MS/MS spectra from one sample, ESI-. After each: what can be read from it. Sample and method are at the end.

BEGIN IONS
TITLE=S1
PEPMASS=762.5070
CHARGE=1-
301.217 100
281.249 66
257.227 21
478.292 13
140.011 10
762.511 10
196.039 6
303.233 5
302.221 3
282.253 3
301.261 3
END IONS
Assigned ions: 303.233 C20H31O2-, 301.217 C20H29O2-, 281.249 C18H33O2-, 257.227 C19H29-, 196.039 C5H11NO5P-, 140.011 C2H7NO4P-. Head-group and chain ions give phosphatidylethanolamine: PE 18:1_20:5, C43H74NO8P, [M-H]-. Observed at 10.4 min. Collision energy 30.

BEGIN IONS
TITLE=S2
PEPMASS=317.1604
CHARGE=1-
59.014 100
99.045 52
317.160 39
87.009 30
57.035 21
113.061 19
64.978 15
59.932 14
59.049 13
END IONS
Ion formula C15H25O7-; adduct and structure open. Confidence 0.92. Observed at 10.4 min. Collision energy 30.

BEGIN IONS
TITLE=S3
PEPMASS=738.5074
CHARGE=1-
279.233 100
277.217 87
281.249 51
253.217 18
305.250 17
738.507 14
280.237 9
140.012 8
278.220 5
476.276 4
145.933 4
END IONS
Fragments are those of a phosphatidylethanolamine. Mass fits PE 36:4, C41H74NO8P, as [M-H]-. Observed at 10.4 min. Collision energy 30.

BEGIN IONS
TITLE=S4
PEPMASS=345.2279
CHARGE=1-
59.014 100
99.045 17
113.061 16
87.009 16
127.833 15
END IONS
Ion formula C18H33O6-; adduct and structure open. Confidence 0.99. Observed at 10.3 min. Collision energy 30.

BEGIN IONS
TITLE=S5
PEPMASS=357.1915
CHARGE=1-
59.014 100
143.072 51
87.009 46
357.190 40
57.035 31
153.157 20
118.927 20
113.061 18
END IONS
Ion formula C18H29O7-; adduct and structure open. Confidence 0.99. Observed at 10.4 min. Collision energy 30.

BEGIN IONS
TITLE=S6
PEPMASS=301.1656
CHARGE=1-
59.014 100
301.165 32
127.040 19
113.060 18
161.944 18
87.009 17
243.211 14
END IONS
Fragments: 127.040 C6H7O3-, 113.060 C6H9O2-, 59.014 C2H3O2-. Ion formula C15H25O6-; adduct and structure open. Confidence 0.94. Observed at 10.4 min. Collision energy 30.

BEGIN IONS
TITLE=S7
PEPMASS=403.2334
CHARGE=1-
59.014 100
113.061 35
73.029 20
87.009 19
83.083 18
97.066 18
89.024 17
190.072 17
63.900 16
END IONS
Ion formula C20H35O8-; adduct and structure open. Confidence 0.97. Observed at 10.3 min. Collision energy 30.

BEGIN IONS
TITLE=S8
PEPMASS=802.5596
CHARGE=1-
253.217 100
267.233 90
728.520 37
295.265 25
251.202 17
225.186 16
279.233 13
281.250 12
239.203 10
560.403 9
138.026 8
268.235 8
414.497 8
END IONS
Lipid: PC 16:1_17:1 (C41H78NO8P, [M+CH3COO]-). Chain lengths come from the fragments; sn-positions and double-bond positions are open. Observed at 10.4 min. Collision energy 30.

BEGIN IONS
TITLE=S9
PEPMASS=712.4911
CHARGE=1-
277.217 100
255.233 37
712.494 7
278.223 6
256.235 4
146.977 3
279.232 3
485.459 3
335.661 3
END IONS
C39H71NO8P-; most likely C39H72NO8P as [M-H]-. No structure assigned. Likely class: Glycerophospholipids. Confidence 0.99. Observed at 10.4 min. Collision energy 30.

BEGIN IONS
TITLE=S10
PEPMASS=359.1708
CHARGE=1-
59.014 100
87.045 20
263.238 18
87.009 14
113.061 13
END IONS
Tentative composition C17H27O8-. Confidence 0.55. Observed at 10.4 min. Collision energy 30.

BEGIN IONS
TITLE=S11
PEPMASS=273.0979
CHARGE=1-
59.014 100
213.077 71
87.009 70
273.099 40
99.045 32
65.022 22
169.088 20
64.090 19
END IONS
Ion formula C12H17O7-; adduct and structure open. Confidence 0.99. Observed at 10.4 min. Collision energy 30.

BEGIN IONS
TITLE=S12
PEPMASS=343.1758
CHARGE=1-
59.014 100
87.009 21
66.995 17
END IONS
Ion formula C17H27O7-; adduct and structure open. Confidence 0.99. Observed at 10.4 min. Collision energy 30.

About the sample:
Source: Caenorhabditis elegans
Acquired on: Thermo Orbitrap ID-X Tribrid
Study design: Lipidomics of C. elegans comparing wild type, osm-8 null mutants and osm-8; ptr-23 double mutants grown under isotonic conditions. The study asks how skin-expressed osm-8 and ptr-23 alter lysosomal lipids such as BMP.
Run details: medium: NGM plates with OP50, 51 mM NaCl; method: negative mode lipidomics, C18; time: day 1 adult; genotype: osm-8(dr170) ptr-23(dr180) double mutant; material: whole worms (day 1 adults)
Project: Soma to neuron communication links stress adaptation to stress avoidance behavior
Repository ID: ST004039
